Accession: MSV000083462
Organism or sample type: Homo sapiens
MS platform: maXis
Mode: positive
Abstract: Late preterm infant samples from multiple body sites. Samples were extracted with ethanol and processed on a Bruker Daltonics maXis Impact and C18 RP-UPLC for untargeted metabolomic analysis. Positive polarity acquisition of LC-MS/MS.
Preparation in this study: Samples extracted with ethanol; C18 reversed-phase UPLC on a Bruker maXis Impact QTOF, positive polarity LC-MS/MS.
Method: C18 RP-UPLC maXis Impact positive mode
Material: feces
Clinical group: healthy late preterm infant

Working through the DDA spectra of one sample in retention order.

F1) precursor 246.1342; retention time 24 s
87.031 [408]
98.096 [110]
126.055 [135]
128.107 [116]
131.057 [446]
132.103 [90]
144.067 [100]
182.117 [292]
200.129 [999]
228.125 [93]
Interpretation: Ion formula C11H20NO5+; adduct and structure open. (p = 0.99).
Peak assignments: m/z 98.096 C6H12N+; m/z 126.055 C6H8NO2+; m/z 128.107 C7H14NO+; m/z 132.103 C6H14NO2+; m/z 144.067 C6H10NO3+; m/z 182.117 C10H16NO2+; m/z 200.129 C10H18NO3+; m/z 228.125 C11H18NO4+
Ranked candidates for C11H19NO5 [M+H]+: CC(C)CC(C(=O)O)N1CC(O)CC1C(=O)O, p=11%; not listed, p=89%

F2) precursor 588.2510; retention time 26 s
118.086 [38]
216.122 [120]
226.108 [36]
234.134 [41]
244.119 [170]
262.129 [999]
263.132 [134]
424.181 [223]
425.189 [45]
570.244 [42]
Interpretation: Ion C23H42NO16+, likely [M+H]+ of C23H41NO16; structure open. (p = 0.95).
Peak assignments: m/z 234.134 C10H20NO5+; m/z 244.119 C11H18NO5+; m/z 262.129 C11H20NO6+; m/z 424.181 C17H30NO11+; m/z 570.244 C23H40NO15+

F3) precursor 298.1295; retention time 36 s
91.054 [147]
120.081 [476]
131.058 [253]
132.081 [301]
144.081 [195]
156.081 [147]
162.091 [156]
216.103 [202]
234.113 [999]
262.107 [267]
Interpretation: Ion C14H20NO6+, likely [M+H]+ of C14H19NO6; structure open. Class: Carboxylic acids and derivatives. (p = 0.99).
Peak assignments: m/z 91.054 C7H7+; m/z 120.081 C8H10N+; m/z 132.081 C9H10N+; m/z 144.081 C10H10N+; m/z 156.081 C11H10N+; m/z 162.091 C10H12NO+; m/z 216.103 C13H14NO2+; m/z 234.113 C13H16NO3+; m/z 262.107 C14H16NO4+
Ranked candidates for C14H19NO6 [M+H]+: O=C(O)C(Cc1ccccc1)NCC1(O)OCC(O)C1O, p=28%; O=CC(NC(Cc1ccccc1)C(=O)O)C(O)C(O)CO (in silico), p=5%; O=C(O)C(Cc1ccccc1)N=CC(O)C(O)C(O)CO (in silico), p=3%; not listed, p=64%

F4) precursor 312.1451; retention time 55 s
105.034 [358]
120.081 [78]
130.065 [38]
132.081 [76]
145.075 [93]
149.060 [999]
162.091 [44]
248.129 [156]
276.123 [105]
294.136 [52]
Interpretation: Ion C15H22NO6+, likely [M+H]+ of C15H21NO6; structure open. (p = 0.90).
Peak assignments: m/z 105.034 C7H5O+; m/z 120.081 C8H10N+; m/z 132.081 C9H10N+; m/z 149.060 C9H9O2+; m/z 162.091 C10H12NO+; m/z 248.129 C14H18NO3+; m/z 276.123 C15H18NO4+; m/z 294.136 C15H20NO5+

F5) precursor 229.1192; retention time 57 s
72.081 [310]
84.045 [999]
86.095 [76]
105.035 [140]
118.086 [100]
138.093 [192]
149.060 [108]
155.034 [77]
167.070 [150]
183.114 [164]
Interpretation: Ion C10H17N2O4+, likely [M+H]+ of C10H16N2O4; structure open. Class: Carboxylic acids and derivatives. (p = 0.83).
Peak assignments: m/z 72.081 C4H10N+; m/z 84.045 C4H6NO+; m/z 105.035 C7H5O+; m/z 118.086 C5H12NO2+; m/z 138.093 C8H12NO+; m/z 149.060 C9H9O2+; m/z 155.034 C7H7O4+; m/z 167.070 C9H11O3+; m/z 183.114 C9H15N2O2+
Ranked candidates: Pyroglutamylvaline, CC(C)C(NC(=O)C1CCC(=O)N1)C(=O)O as [M+H]+, p=8%; H-glu-val-oh, CC(C)C(NC(=O)C(N)CCC(=O)O)C(=O)O as [M+H-H2O]+, p=5%; not listed, p=87%

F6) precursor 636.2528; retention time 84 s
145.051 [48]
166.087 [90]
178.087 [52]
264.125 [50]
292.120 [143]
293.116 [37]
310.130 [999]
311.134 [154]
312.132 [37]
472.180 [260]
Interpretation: Ion C27H42NO16+, likely [M+H]+ of C27H41NO16; structure open. Class: Organooxygen compounds. (p = 0.97).
Peak assignments: m/z 145.051 C6H9O4+; m/z 166.087 C9H12NO2+; m/z 178.087 C10H12NO2+; m/z 264.125 C14H18NO4+; m/z 292.120 C15H18NO5+; m/z 310.130 C15H20NO6+

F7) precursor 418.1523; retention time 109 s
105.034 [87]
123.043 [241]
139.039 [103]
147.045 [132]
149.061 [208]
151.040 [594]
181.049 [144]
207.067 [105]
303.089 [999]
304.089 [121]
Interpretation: Ion formula C21H24NO8+; adduct and structure open. Class: Flavonoids. (p = 0.99).
Peak assignments: m/z 105.034 C7H5O+; m/z 123.043 C7H7O2+; m/z 139.039 C7H7O3+; m/z 147.045 C9H7O2+; m/z 149.061 C9H9O2+; m/z 151.040 C8H7O3+; m/z 181.049 C9H9O4+; m/z 207.067 C11H11O4+; m/z 303.089 C16H15O6+

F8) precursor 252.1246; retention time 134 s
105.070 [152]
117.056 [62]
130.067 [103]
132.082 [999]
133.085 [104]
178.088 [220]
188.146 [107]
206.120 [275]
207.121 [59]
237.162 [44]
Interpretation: Ion C13H18NO4+, likely [M+H]+ of C13H17NO4; structure open. Class: Carboxylic acids and derivatives. (p = 0.99).
Peak assignments: m/z 105.070 C8H9+; m/z 117.056 C5H9O3+; m/z 130.067 C9H8N+; m/z 132.082 C9H10N+; m/z 178.088 C10H12NO2+; m/z 206.120 C12H16NO2+
Ranked candidates for C13H17NO4 [M+H]+: 2-[(2-ethoxy-2-oxoethyl)amino]-3-phenylpropanoic acid, CCOC(=O)CNC(Cc1ccccc1)C(=O)O, p=21%; not listed, p=79%

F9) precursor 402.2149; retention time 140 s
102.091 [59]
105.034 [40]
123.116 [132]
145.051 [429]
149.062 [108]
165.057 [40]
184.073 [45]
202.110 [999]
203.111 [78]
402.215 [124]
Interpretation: Ion C19H32NO8+, likely [M+H]+ of C19H31NO8; structure open. (p = 0.96).
Peak assignments: m/z 102.091 C5H12NO+; m/z 123.116 C9H15+; m/z 145.051 C6H9O4+; m/z 149.062 C9H9O2+; m/z 202.110 C9H16NO4+; m/z 402.215 C19H32NO8+ precursor
Ranked candidates for C19H31NO8 [M+H]+: CC1(C)CC(OC(=O)CCC(=O)O)CC(C)(C)N1CCOC(=O)CCC(=O)O (in silico), p=22%; not listed, p=78%

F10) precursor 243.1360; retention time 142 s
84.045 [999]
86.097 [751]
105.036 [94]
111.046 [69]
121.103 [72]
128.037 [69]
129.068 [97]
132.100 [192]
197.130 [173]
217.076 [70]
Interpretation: Ion formula C11H19N2O4+; adduct and structure open. Class: Carboxylic acids and derivatives. (p = 1.00).
Peak assignments: m/z 84.045 C4H6NO+; m/z 86.097 C5H12N+; m/z 111.046 C6H7O2+; m/z 121.103 C9H13+; m/z 129.068 C5H9N2O2+; m/z 197.130 C10H17N2O2+

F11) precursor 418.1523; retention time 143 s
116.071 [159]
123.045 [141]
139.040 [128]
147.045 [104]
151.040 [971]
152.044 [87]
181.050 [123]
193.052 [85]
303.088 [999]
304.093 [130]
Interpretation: Ion C21H24NO8+, likely [M+H]+ of C21H23NO8; structure open. Class: Flavonoids. (p = 0.97).
Peak assignments: m/z 116.071 C5H10NO2+; m/z 123.045 C7H7O2+; m/z 139.040 C7H7O3+; m/z 147.045 C9H7O2+; m/z 151.040 C8H7O3+; m/z 181.050 C9H9O4+; m/z 193.052 C10H9O4+; m/z 303.088 C16H15O6+
Ranked candidates for C21H23NO8 [M+H]+: O=C(O)C1CCCN1Cc1c(O)cc(O)c2c1OC(c1ccc(O)c(O)c1)C(O)C2 (in silico), p=17%; not listed, p=83%

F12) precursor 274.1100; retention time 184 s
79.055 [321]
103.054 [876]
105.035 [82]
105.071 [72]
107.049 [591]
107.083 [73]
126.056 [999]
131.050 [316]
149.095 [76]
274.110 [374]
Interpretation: Ion formula C15H16NO4+; adduct and structure open. (p = 0.99).
Peak assignments: m/z 79.055 C6H7+; m/z 103.054 C8H7+; m/z 105.035 C7H5O+; m/z 105.071 C8H9+; m/z 107.049 C7H7O+; m/z 126.056 C6H8NO2+; m/z 131.050 C9H7O+; m/z 274.110 C15H16NO4+ precursor
Ranked candidates for C15H15NO4 [M+H]+: Cc1c(O)c(=O)ccn1C(Cc1ccccc1)C(=O)O, p=15%; not listed, p=85%

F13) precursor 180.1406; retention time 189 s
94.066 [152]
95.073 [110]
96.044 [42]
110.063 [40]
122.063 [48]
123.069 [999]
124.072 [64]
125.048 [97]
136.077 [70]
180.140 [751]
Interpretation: Ion formula C11H18NO+; adduct and structure open. (p = 0.99).
Peak assignments: m/z 94.066 C6H8N+; m/z 96.044 C5H6NO+; m/z 136.077 C8H10NO+; m/z 180.140 C11H18NO+ precursor

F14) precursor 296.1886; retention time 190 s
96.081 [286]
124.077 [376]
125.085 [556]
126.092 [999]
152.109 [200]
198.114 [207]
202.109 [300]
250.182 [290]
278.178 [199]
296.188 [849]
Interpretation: Ion formula C16H26NO4+; adduct and structure open. (p = 0.98).
Peak assignments: m/z 96.081 C6H10N+; m/z 124.077 C7H10NO+; m/z 126.092 C7H12NO+; m/z 152.109 C9H14NO+; m/z 198.114 C10H16NO3+; m/z 202.109 C9H16NO4+; m/z 250.182 C15H24NO2+; m/z 278.178 C16H24NO3+; m/z 296.188 C16H26NO4+ precursor

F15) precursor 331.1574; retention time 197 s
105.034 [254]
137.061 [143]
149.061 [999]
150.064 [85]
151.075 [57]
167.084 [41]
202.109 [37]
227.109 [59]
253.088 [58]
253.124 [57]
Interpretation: Ion C19H23O5+, likely [M+H]+ of C19H22O5; structure open. (p = 0.94).
Peak assignments: m/z 105.034 C7H5O+; m/z 137.061 C8H9O2+; m/z 149.061 C9H9O2+; m/z 227.109 C15H15O2+; m/z 253.088 C16H13O3+; m/z 253.124 C17H17O2+

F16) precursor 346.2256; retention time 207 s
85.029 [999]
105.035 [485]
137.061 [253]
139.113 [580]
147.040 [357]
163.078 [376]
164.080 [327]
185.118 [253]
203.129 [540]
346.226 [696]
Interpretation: acylcarnitine; CAR 10:1;O2; C17H31NO6; [M+H]+. The places of the oxygens and of any double bond are not determined.
Peak assignments: m/z 85.029 C4H5O2+; m/z 105.035 C7H5O+; m/z 137.061 C8H9O2+; m/z 139.113 C9H15O+; m/z 163.078 C10H11O2+; m/z 185.118 C10H17O3+; m/z 203.129 C10H19O4+; m/z 346.226 C17H32NO6+ precursor

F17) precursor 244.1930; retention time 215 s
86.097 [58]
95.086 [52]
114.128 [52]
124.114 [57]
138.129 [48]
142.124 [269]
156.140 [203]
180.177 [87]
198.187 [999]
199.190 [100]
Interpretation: Ion C13H26NO3+, likely [M+H]+ of C13H25NO3; structure open. (p = 0.99).
Peak assignments: m/z 86.097 C5H12N+; m/z 95.086 C7H11+; m/z 114.128 C7H16N+; m/z 124.114 C8H14N+; m/z 138.129 C9H16N+; m/z 142.124 C8H16NO+; m/z 156.140 C9H18NO+; m/z 180.177 C12H22N+; m/z 198.187 C12H24NO+

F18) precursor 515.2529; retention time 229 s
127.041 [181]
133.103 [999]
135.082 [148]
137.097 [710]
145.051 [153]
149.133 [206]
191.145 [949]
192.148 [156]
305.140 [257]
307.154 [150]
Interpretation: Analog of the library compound (CC1=C(C=CC(C)OC2OC(CO)C(O)C(O)C2OC2OCC(O)(CO)C2O)C(C)(C)CC(=O)C1); mass difference +12.0000, +C. Ion C25H39O11+, neutral C25H38O11. The link is tentative.
Peak assignments: m/z 133.103 C10H13+; m/z 135.082 C9H11O+; m/z 137.097 C9H13O+; m/z 145.051 C6H9O4+; m/z 149.133 C11H17+; m/z 191.145 C13H19O+

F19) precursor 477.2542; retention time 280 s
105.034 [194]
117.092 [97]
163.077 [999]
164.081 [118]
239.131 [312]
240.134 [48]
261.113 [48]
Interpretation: Ion formula C26H37O8+; adduct and structure open. Class: Benzene and substituted derivatives. (p = 0.99).
Peak assignments: m/z 105.034 C7H5O+; m/z 117.092 C6H13O2+; m/z 163.077 C10H11O2+; m/z 239.131 C13H19O4+; m/z 261.113 C15H17O4+
Ranked candidates for C13H18O4 [2M+H]+: 1-(2-hydroxypropoxy)propan-2-yl benzoate, CC(O)COCC(C)OC(=O)c1ccccc1, p=30%; 3-(3-hydroxypropoxy)propyl benzoate, O=C(OCCCOCCCO)c1ccccc1, p=12%; 1-(1-hydroxypropan-2-yloxy)propan-2-yl benzoate, CC(CO)OCC(C)OC(=O)c1ccccc1, p=8%; 2-(2-hydroxypropoxy)propyl benzoate, CC(O)COC(C)COC(=O)c1ccccc1, p=7%; not listed, p=43%

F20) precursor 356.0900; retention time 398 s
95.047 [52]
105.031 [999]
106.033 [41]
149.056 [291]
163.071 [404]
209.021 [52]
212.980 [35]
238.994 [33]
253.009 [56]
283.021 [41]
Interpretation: Formula C15H15F2N3O3S ([M+H]+), rings plus double bonds: 9. No structure assigned.
Peak assignments: m/z 105.031 C2H5N2O3+; m/z 149.056 C5H10FN2S+; m/z 163.071 C6H12FN2S+; m/z 253.009 C10H6FN2O3S+
